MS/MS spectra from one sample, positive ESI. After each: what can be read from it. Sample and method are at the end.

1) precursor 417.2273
83.050	38
91.055	14	C7H7+
93.070	23	C7H9+
95.050	100	C6H7O+
95.086	17	C7H11+
99.044	14
105.070	31	C8H9+
107.086	31	C8H11+
109.065	23	C7H9O+
109.101	48	C8H13+
111.081	22	C7H11O+
119.086	40	C9H11+
121.065	18	C8H9O+
121.101	13
123.081	31
125.096	21	C8H13O+
131.086	22	C10H11+
135.080	44
137.060	11	C8H9O2+
137.096	28	C9H13O+
142.078	12
143.086	17	C11H11+
145.101	18
147.080	41	C10H11O+
149.096	14
153.091	23
157.101	33	C12H13+
159.080	13	C11H11O+
159.117	24	C12H15+
161.096	14	C11H13O+
163.075	24
165.091	37	C10H13O2+
169.101	19
175.112	11	C12H15O+
187.112	15
205.122	14
ID: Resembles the [M+H]+ spectrum of Atranone B (COC1=C(C(C)C)C2CC=C(C)C3OC(C)(O)C4C(=O)OC(=C(C)CCC2(C)OC1=O)C34, m/z 447.2377); the precursor differs by -CH2O. 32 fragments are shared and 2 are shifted. Ion C24H33O6+, neutral C24H32O6. The scaffold is a hypothesis. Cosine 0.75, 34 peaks. tR 451 s.

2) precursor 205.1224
91.055	4
93.070	4	C7H9+ loss of C6H8O2
121.065	14	C8H9O+ loss of C5H8O
145.101	4
149.060	100	C9H9O2+ loss of C4H8
163.112	4
205.122	8	precursor
ID: Ion formula C13H17O2+; adduct and structure open. Confidence 1.00. tR 455 s.

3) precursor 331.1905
81.070	30	C6H9+
83.050	46	C5H7O+
93.070	28	C7H9+
95.050	48	C6H7O+
105.070	27	C8H9+
107.086	58	C8H11+
109.065	42	C7H9O+
109.101	25	C8H13+
111.081	29	C7H11O+
113.060	25	C6H9O2+
119.086	43	C9H11+
123.081	29
125.096	27	C8H13O+
131.086	24	C10H11+
135.080	100
145.101	28
147.080	43	C10H11O+ loss of C10H16O3
149.096	32
155.070	60	C8H11O3+ loss of C12H16O
159.080	34	C11H11O+ loss of C9H16O3
161.096	36	C11H13O+ loss of C9H14O3
163.075	65	C10H11O2+ loss of C10H16O2
173.096	32	C12H13O+ loss of C8H14O3
177.091	38	C11H13O2+ loss of C9H14O2
189.127	30	C13H17O+ loss of C7H10O3
191.070	53	C11H11O3+ loss of C9H16O
201.127	37	C14H17O+ loss of C6H10O3
215.070	27	C13H11O3+ loss of C7H16O
217.122	54	C14H17O2+ loss of C6H10O2
229.122	24	C15H17O2+ loss of C5H10O2
233.081	55	C13H13O4+ loss of C7H14
243.138	28	C16H19O2+ loss of C4H8O2
257.117	26	C16H17O3+ loss of C4H10O
313.143	40
313.179	38	C20H25O3+ loss of H2O
331.190	85	precursor
ID: Ion formula C20H27O4+; adduct and structure open. Confidence 0.99. tR 453 s.

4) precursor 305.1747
83.050	15	C5H7O+
93.070	9	C7H9+
95.050	20	C6H7O+
99.044	11	C5H7O2+
107.086	14	C8H11+ loss of C10H14O4
109.065	22	C7H9O+ loss of C11H16O3
119.086	10	C9H11+ loss of C9H14O4
121.065	11	C8H9O+ loss of C10H16O3
123.081	12
125.060	11	C7H9O2+ loss of C11H16O2
135.080	18
137.096	13	C9H13O+ loss of C9H12O3
149.060	29	C9H9O2+ loss of C9H16O2
149.096	26
151.075	14	C9H11O2+ loss of C9H14O2
153.091	11	C9H13O2+ loss of C9H12O2
157.101	11	C12H13+ loss of C6H12O4
161.096	20	C11H13O+ loss of C7H12O3
163.075	13	C10H11O2+ loss of C8H14O2
163.112	17	C11H15O+ loss of C7H10O3
165.091	10	C10H13O2+ loss of C8H12O2
177.091	30	C11H13O2+ loss of C7H12O2
179.107	12	C11H15O2+ loss of C7H10O2
187.112	11	C13H15O+ loss of C5H10O3
191.070	28	C11H11O3+ loss of C7H14O
201.127	15	C14H17O+ loss of C4H8O3
203.107	15	C13H15O2+ loss of C5H10O2
205.122	15	C13H17O2+ loss of C5H8O2
217.122	19	C14H17O2+ loss of C4H8O2
227.143	9	C16H19O+ loss of C2H6O3
229.122	37	C15H17O2+ loss of C3H8O2
245.099	31
245.153	14	C16H21O2+ loss of C2H4O2
247.133	100	C15H19O3+ loss of C3H6O
287.164	37	C18H23O3+ loss of H2O
305.173	49	precursor
ID: Ion formula C18H25O4+; adduct and structure open. Confidence 1.00. tR 454 s.

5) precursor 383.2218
83.050	53	C5H7O+
93.070	44	C7H9+
95.050	100	C6H7O+
105.070	39	C8H9+
107.086	42	C8H11+
109.065	70	C7H9O+
111.081	44	C7H11O+
119.086	53	C9H11+
121.065	61	C8H9O+
121.101	39
123.081	44
131.086	51	C10H11+
133.101	53
135.080	63
137.060	33	C8H9O2+
137.096	31	C9H13O+
143.086	40	C11H11+
145.101	56
147.080	53	C10H11O+
149.096	71
153.091	73	C9H13O2+
157.101	67	C12H13+
159.117	45	C12H15+
161.096	47	C11H13O+
165.091	31	C10H13O2+
169.101	47	C13H13+
171.117	56	C13H15+
173.096	40	C12H13O+
179.107	40	C11H15O2+
187.112	60	C13H15O+ loss of C11H16O3
189.128	38	C13H17O+ loss of C11H14O3
199.112	45	C14H15O+ loss of C10H16O3
205.122	48	C13H17O2+ loss of C11H14O2
213.127	45	C15H17O+ loss of C9H14O3
231.138	49	C15H19O2+ loss of C9H12O2
365.211	53	C24H29O3+ loss of H2O
ID: Ion formula C24H31O4+; adduct and structure open. Confidence 1.00. tR 448 s.

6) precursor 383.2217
83.050	19	C5H7O+
93.070	17	C7H9+
95.050	100	C6H7O+
97.065	16	C6H9O+
105.070	21	C8H9+
107.086	21	C8H11+
109.065	43	C7H9O+
113.060	61	C6H9O2+
119.086	26	C9H11+
121.065	18	C8H9O+
121.101	20
123.081	19
131.086	21	C10H11+
133.101	25
135.080	31
137.060	14	C8H9O2+
143.085	16	C11H11+
145.101	30
147.080	16	C10H11O+
149.096	45
157.101	18	C12H13+
159.080	28	C11H11O+
159.117	20	C12H15+
161.096	33	C11H13O+
171.117	18	C13H15+
173.096	29	C12H13O+
173.132	14	C13H17+
175.112	14	C12H15O+
187.112	48	C13H15O+ loss of C11H16O3
197.096	14	C14H13O+ loss of C10H18O3
199.112	23	C14H15O+ loss of C10H16O3
201.127	21	C14H17O+ loss of C10H14O3
213.127	24	C15H17O+ loss of C9H14O3
327.159	19	C20H23O4+ loss of C4H8
365.212	19	C24H29O3+ loss of H2O
383.222	69	precursor
ID: Ion formula C24H31O4+; adduct and structure open. Confidence 1.00. tR 455 s.

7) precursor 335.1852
83.050	5	C5H7O+
93.070	5	C7H9+
95.050	6	C6H7O+
95.086	4
97.065	4
105.070	4
107.086	8	C8H11+
109.065	6	C7H9O+
109.101	4
119.086	5	C9H11+
121.065	5	C8H9O+
121.101	5
123.081	6
125.096	7	C8H13O+
133.101	4
135.080	5
137.096	3
145.101	4
147.080	3
149.060	100	C9H9O2+ loss of C10H18O3
149.096	5
151.075	4	C9H11O2+ loss of C10H16O3
153.091	3
159.117	3
161.096	5	C11H13O+ loss of C8H14O4
163.075	4
163.112	7	C11H15O+ loss of C8H12O4
165.091	4
179.107	5	C11H15O2+ loss of C8H12O3
187.112	5	C13H15O+ loss of C6H12O4
205.122	52	C13H17O2+ loss of C6H10O3
271.169	4
299.164	4
303.159	4
317.174	7
335.184	17	precursor
ID: Ion formula C19H27O5+; adduct and structure open. Confidence 0.99. tR 448 s.

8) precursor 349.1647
83.050	31	C5H7O+
93.070	15	C7H9+
95.050	32	C6H7O+
95.086	26	C7H11+
97.065	30	C6H9O+
105.070	15	C8H9+
107.086	43	C8H11+
109.065	31	C7H9O+
109.101	23	C8H13+
113.060	19	C6H9O2+
119.086	24	C9H11+
123.081	32
131.086	15	C10H11+
135.080	100
137.096	19	C9H13O+
139.075	19	C8H11O2+
141.091	26	C8H13O2+
145.101	15
147.080	27	C10H11O+
149.096	23
155.070	26	C8H11O3+ loss of C11H14O3
159.080	21	C11H11O+ loss of C8H14O5
161.096	20	C11H13O+ loss of C8H12O5
163.075	84	C10H11O2+ loss of C9H14O4
165.091	20	C10H13O2+ loss of C9H12O4
173.096	17	C12H13O+ loss of C7H12O5
177.091	27	C11H13O2+ loss of C8H12O4
189.127	23	C13H17O+ loss of C6H8O5
201.127	28	C14H17O+ loss of C5H8O5
217.122	44	C14H17O2+ loss of C5H8O4
219.138	18	C14H19O2+ loss of C5H6O4
243.138	29	C16H19O2+ loss of C3H6O4
287.164	34	C18H23O3+ loss of CH2O3
331.153	24
331.190	16
349.162	19	precursor
ID: Ion C19H25O6+, likely [M+H]+ of C19H24O6; structure open. Confidence 0.70. tR 452 s.

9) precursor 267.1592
81.070	5	C6H9+ loss of C9H14O4
83.050	7	C5H7O+ loss of C10H16O3
93.070	5	C7H9+ loss of C8H14O4
95.050	5	C6H7O+ loss of C9H16O3
95.086	9	C7H11+ loss of C8H12O4
99.044	5	C5H7O2+ loss of C10H16O2
101.060	23	C5H9O2+ loss of C10H14O2
107.086	8	C8H11+ loss of C7H12O4
109.065	6	C7H9O+ loss of C8H14O3
109.101	7	C8H13+ loss of C7H10O4
119.086	7	C9H11+ loss of C6H12O4
121.065	27	C8H9O+ loss of C7H14O3
121.101	7
123.081	10
129.055	100	C6H9O3+ loss of C9H14O
133.101	6
135.081	8
137.096	6	C9H13O+ loss of C6H10O3
149.096	5
151.075	5	C9H11O2+ loss of C6H12O2
161.096	6	C11H13O+ loss of C4H10O3
165.091	6	C10H13O2+ loss of C5H10O2
175.148	5	C13H19+ loss of C2H4O4
179.071	6	C10H11O3+ loss of C5H12O
179.107	32	C11H15O2+ loss of C4H8O2
189.128	6	C13H17O+ loss of C2H6O3
203.143	6	C14H19O+ loss of CH2O2 + H2O
207.101	5	C12H15O3+ loss of C3H8O
207.138	6	C13H19O2+ loss of C2H4O2
213.127	12	C15H17O+ loss of 3 H2O
217.122	5	C14H17O2+ loss of CH6O2
221.153	7	C14H21O2+ loss of CH2O2
231.138	15	C15H19O2+ loss of 2 H2O
235.133	13	C14H19O3+ loss of CH4O
249.148	12	C15H21O3+ loss of H2O
267.158	8	precursor
ID: Ion formula C15H23O4+; adduct and structure open. Confidence 1.00. tR 452 s.

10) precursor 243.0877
145.076	1
172.087	17	C10H10N3+ loss of C2HNO2
174.103	1
190.097	1
198.066	3	C11H8N3O+ loss of CH3NO
200.082	5	C11H10N3O+ loss of HNCO
216.077	16	C11H10N3O2+ loss of HCN
218.092	1
243.087	100	precursor
ID: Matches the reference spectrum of lumichrome. Formula C12H10N4O2, ion [M+H]+, structure Cc1cc2nc3[nH]c(=O)[nH]c(=O)c3nc2cc1C. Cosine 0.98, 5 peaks. tR 454 s.

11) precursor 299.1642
83.049	25	C5H7O+
85.064	19	C5H9O+
95.050	32	C6H7O+
105.070	15	C8H9+ loss of C11H14O3
107.086	17	C8H11+ loss of C11H12O3
109.065	23	C7H9O+ loss of C12H14O2
109.101	39	C8H13+ loss of C11H10O3
119.086	20	C9H11+ loss of C10H12O3
121.101	21
123.081	20
125.060	15	C7H9O2+ loss of C12H14O
133.101	17
135.081	23
137.096	16	C9H13O+ loss of C10H10O2
145.101	18
147.080	20	C10H11O+ loss of C9H12O2
149.096	22
159.117	22	C12H15+ loss of C7H8O3
161.096	25	C11H13O+ loss of C8H10O2
163.075	21	C10H11O2+ loss of C9H12O
169.101	22	C13H13+ loss of C6H10O3
171.117	17	C13H15+ loss of C6H8O3
173.096	32	C12H13O+ loss of C7H10O2
187.112	42	C13H15O+ loss of C6H8O2
197.096	25	C14H13O+ loss of C5H10O2
199.112	18	C14H15O+ loss of C5H8O2
211.112	20	C15H15O+ loss of C4H8O2
211.148	16	C16H19+ loss of C3H4O3
215.107	44	C14H15O2+ loss of C5H8O
239.144	27	C17H19O+ loss of C2H4O2
243.101	17	C15H15O3+ loss of C4H8
253.159	21	C18H21O+ loss of CH2O2
257.153	44	C17H21O2+ loss of C2H2O
271.169	16	C18H23O2+ loss of CO
281.153	22	C19H21O2+ loss of H2O
299.165	100	precursor
ID: Ion formula C19H23O3+; adduct and structure open. Confidence 1.00. tR 452 s.

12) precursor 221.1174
79.055	4	C6H7+ loss of C7H10O3
81.070	3
83.050	6	C5H7O+ loss of C8H10O2
91.055	6	C7H7+ loss of C6H10O3
93.070	12	C7H9+ loss of C6H8O3
95.050	6	C6H7O+ loss of C7H10O2
99.044	30	C5H7O2+ loss of C8H10O
105.070	26	C8H9+ loss of C5H8O3
107.086	4
109.065	3
119.086	22	C9H11+ loss of C4H6O3
121.065	8	C8H9O+ loss of C5H8O2
128.062	4
129.070	5	C10H9+ loss of C3H8O3
131.086	8	C10H11+ loss of C3H6O3
133.065	4
133.101	47
137.060	4	C8H9O2+ loss of C5H8O
142.078	15	C11H10+•
143.085	57	C11H11+ loss of C2H6O3
145.101	5
147.080	5	C10H11O+ loss of C3H6O2
147.117	25	C11H15+ loss of C2H2O3
157.101	100	C12H13+ loss of CH2O2 + H2O
159.080	7	C11H11O+ loss of C2H6O2
161.096	36	C11H13O+ loss of C2H4O2
175.112	59	C12H15O+ loss of CH2O2
179.106	5	C11H15O2+ loss of C2H2O
185.096	18	C13H13O+ loss of 2 H2O
193.122	6	C12H17O2+ loss of CO
203.106	37	C13H15O2+ loss of H2O
221.117	27	precursor
ID: Ion C13H17O3+, likely [M+H]+ of C13H16O3; structure open. Confidence 0.76. tR 451 s.

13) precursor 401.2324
83.050	16	C5H7O+
93.070	16	C7H9+
95.049	100	C6H7O+
97.065	16	C6H9O+
105.070	16	C8H9+
107.086	19	C8H11+
109.065	39	C7H9O+
111.081	23	C7H11O+
113.060	58	C6H9O2+
119.086	21	C9H11+
121.065	16	C8H9O+
121.101	17
123.081	16
131.085	19	C10H11+
133.101	17
135.080	30
137.060	15	C8H9O2+
143.085	15	C11H11+
145.101	26
149.096	37
153.091	44	C9H13O2+
157.101	19	C12H13+
159.080	27	C11H11O+
159.117	18	C12H15+
161.096	28	C11H13O+
171.117	19	C13H15+
173.096	24	C12H13O+
185.096	16	C13H13O+
187.112	40	C13H15O+
197.096	15	C14H13O+
199.112	24	C14H15O+
201.127	26	C14H17O+
213.127	20	C15H17O+ loss of C9H16O4
327.159	33	C20H23O4+ loss of C4H10O
365.211	24	C24H29O3+ loss of 2 H2O
383.221	79	C24H31O4+ loss of H2O
ID: Ion formula C24H33O5+; adduct and structure open. Confidence 1.00. tR 454 s.

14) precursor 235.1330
81.070	7	C6H9+ loss of C8H10O3
83.050	27	C5H7O+ loss of C9H12O2
93.070	9	C7H9+ loss of C7H10O3
105.070	15	C8H9+ loss of C6H10O3
107.086	18	C8H11+ loss of C6H8O3
109.065	13	C7H9O+ loss of C7H10O2
119.085	18	C9H11+ loss of C5H8O3
121.065	8	C8H9O+ loss of C6H10O2
123.080	11
125.060	8	C7H9O2+ loss of C7H10O
131.085	6	C10H11+ loss of C4H8O3
133.065	11	C9H9O+ loss of C5H10O2
133.101	11
135.080	9
136.088	9	C9H12O+•
137.096	11	C9H13O+ loss of C5H6O2
147.080	14	C10H11O+ loss of C4H8O2
147.116	24	C11H15+ loss of C3H4O3
149.096	6
151.075	17	C9H11O2+ loss of C5H8O
161.059	11	C10H9O2+ loss of C4H10O
161.096	10	C11H13O+ loss of C3H6O2
161.132	18	C12H17+ loss of C2H2O3
171.116	14	C13H15+ loss of CH2O2 + H2O
173.132	7	C13H17+ loss of CH2O3
175.075	18	C11H11O2+ loss of C3H8O
175.111	43	C12H15O+ loss of C2H4O2
179.070	17	C10H11O3+ loss of C4H8
188.083	5	C12H12O2+•
189.091	8	C12H13O2+ loss of C2H6O
189.127	53	C13H17O+ loss of CH2O2
191.143	7	C13H19O+ loss of CO2
193.122	11	C12H17O2+ loss of C2H2O
202.098	8	C13H14O2+•
217.122	33	C14H17O2+ loss of H2O
235.132	100	precursor
ID: Ion formula C14H19O3+; adduct and structure open. Confidence 1.00. tR 450 s.

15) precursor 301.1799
83.050	17	C5H7O+
91.055	9	C7H7+
93.070	31	C7H9+
95.050	28	C6H7O+
105.070	11	C8H9+ loss of C11H16O3
107.086	29	C8H11+ loss of C11H14O3
109.065	16	C7H9O+ loss of C12H16O2
111.081	36	C7H11O+ loss of C12H14O2
119.086	15	C9H11+ loss of C10H14O3
121.065	30	C8H9O+ loss of C11H16O2
121.101	37
123.081	14
125.096	16	C8H13O+ loss of C11H12O2
127.075	10	C7H11O2+ loss of C12H14O
131.086	23	C10H11+ loss of C9H14O3
133.101	9
135.080	37
147.080	23	C10H11O+ loss of C9H14O2
149.096	100
153.091	91	C9H13O2+ loss of C10H12O
157.101	12	C12H13+ loss of C7H12O3
161.096	9	C11H13O+ loss of C8H12O2
163.075	12	C10H11O2+ loss of C9H14O
171.117	15	C13H15+ loss of C6H10O3
175.112	10	C12H15O+ loss of C7H10O2
179.107	9	C11H15O2+ loss of C8H10O
189.127	9	C13H17O+ loss of C6H8O2
199.112	22	C14H15O+ loss of C5H10O2
205.122	27	C13H17O2+ loss of C6H8O
213.127	12	C15H17O+ loss of C4H8O2
217.122	12	C14H17O2+ loss of C5H8O
219.138	12	C14H19O2+ loss of C5H6O
245.117	16	C15H17O3+ loss of C4H8
255.174	10	C18H23O+ loss of CH2O2
283.169	19	C19H23O2+ loss of H2O
301.180	88	precursor
ID: Ion formula C19H25O3+; adduct and structure open. Confidence 1.00. tR 451 s.

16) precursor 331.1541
81.070	28	C6H9+
83.050	36	C5H7O+
93.070	23	C7H9+
95.050	42	C6H7O+
105.070	24	C8H9+
107.086	60	C8H11+
109.065	41	C7H9O+
109.101	24	C8H13+
119.086	38	C9H11+
123.081	24
125.096	31	C8H13O+
131.086	22	C10H11+
135.080	100
145.101	26
147.080	42	C10H11O+ loss of C9H12O4
149.096	30
155.070	64	C8H11O3+ loss of C11H12O2
159.080	30	C11H11O+ loss of C8H12O4
161.096	33	C11H13O+ loss of C8H10O4
163.075	68	C10H11O2+ loss of C9H12O3
173.096	27	C12H13O+ loss of C7H10O4
175.112	22	C12H15O+ loss of C7H8O4
177.091	34	C11H13O2+ loss of C8H10O3
189.091	23	C12H13O2+ loss of C7H10O3
189.127	24	C13H17O+ loss of C6H6O4
191.070	32	C11H11O3+ loss of C8H12O2
201.127	40	C14H17O+ loss of C5H6O4
217.122	56	C14H17O2+ loss of C5H6O3
229.122	24	C15H17O2+ loss of C4H6O3
233.081	35	C13H13O4+ loss of C6H10O
243.138	27	C16H19O2+ loss of C3H4O3
257.117	35	C16H17O3+ loss of C3H6O2
275.127	40	C16H19O4+ loss of C3H4O
313.142	46
313.179	30
331.153	65	precursor
ID: Ion formula C19H23O5+; adduct and structure open. Confidence 1.00. tR 452 s.

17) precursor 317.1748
83.050	32	C5H7O+
93.070	16	C7H9+
95.050	52	C6H7O+
97.065	14	C6H9O+
105.070	15	C8H9+
107.086	20	C8H11+
109.065	27	C7H9O+
111.081	34	C7H11O+
119.086	23	C9H11+ loss of C10H14O4
121.065	28	C8H9O+ loss of C11H16O3
121.101	14
123.044	76	C7H7O2+ loss of C12H18O2
123.081	38
125.096	32	C8H13O+ loss of C11H12O3
135.080	29
137.096	18	C9H13O+ loss of C10H12O3
139.075	75	C8H11O2+ loss of C11H14O2
145.101	18
147.080	29	C10H11O+ loss of C9H14O3
149.096	21
151.075	59	C9H11O2+ loss of C10H14O2
153.091	55	C9H13O2+ loss of C10H12O2
159.117	16	C12H15+ loss of C7H10O4
161.096	16	C11H13O+ loss of C8H12O3
163.075	42	C10H11O2+ loss of C9H14O2
165.091	31	C10H13O2+ loss of C9H12O2
167.107	17	C10H15O2+ loss of C9H10O2
173.096	30	C12H13O+ loss of C7H12O3
179.107	100	C11H15O2+ loss of C8H10O2
187.112	33	C13H15O+ loss of C6H10O3
215.106	25	C14H15O2+ loss of C5H10O2
239.143	14	C17H19O+ loss of C2H6O3
257.153	31	C17H21O2+ loss of C2H4O2
271.169	17	C18H23O2+ loss of CH2O2
299.164	44	C19H23O3+ loss of H2O
317.175	64	precursor
ID: Ion formula C19H25O4+; adduct and structure open. Confidence 1.00. tR 451 s.

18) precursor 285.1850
83.050	14	C5H7O+
93.070	13	C7H9+ loss of C12H16O2
95.050	100	C6H7O+ loss of C13H18O
95.086	14	C7H11+ loss of C12H14O2
105.070	17	C8H9+ loss of C11H16O2
107.086	16	C8H11+ loss of C11H14O2
109.065	18	C7H9O+ loss of C12H16O
109.102	11	C8H13+ loss of C11H12O2
119.086	25	C9H11+ loss of C10H14O2
121.101	18
123.081	23
127.076	14	C7H11O2+ loss of C12H14
131.086	18	C10H11+ loss of C9H14O2
133.101	24
135.081	13
137.096	18	C9H13O+ loss of C10H12O
145.101	15
147.081	14	C10H11O+ loss of C9H14O
147.117	14	C11H15+ loss of C8H10O2
149.096	26
157.101	16	C12H13+ loss of C7H12O2
159.117	17	C12H15+ loss of C7H10O2
161.096	16	C11H13O+ loss of C8H12O
161.132	13	C12H17+ loss of C7H8O2
171.117	25	C13H15+ loss of C6H10O2
173.133	18	C13H17+ loss of C6H8O2
175.112	27	C12H15O+ loss of C7H10O
183.117	38	C14H15+ loss of C5H10O2
189.127	34	C13H17O+ loss of C6H8O
190.135	23	C13H18O+•
197.133	21	C15H17+ loss of C4H8O2
201.127	22	C14H17O+ loss of C5H8O
239.180	14	C18H23+ loss of CH2O2
257.128	16
267.174	14
285.184	87	precursor
ID: Ion formula C19H25O2+; adduct and structure open. Confidence 1.00. tR 452 s.

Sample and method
Species named by the depositors: Bacillariophyta
Mass spectrometer: Q Exactive
Preparation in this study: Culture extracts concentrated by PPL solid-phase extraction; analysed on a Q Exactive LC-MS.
Extract: PPL solid-phase extraction
Study: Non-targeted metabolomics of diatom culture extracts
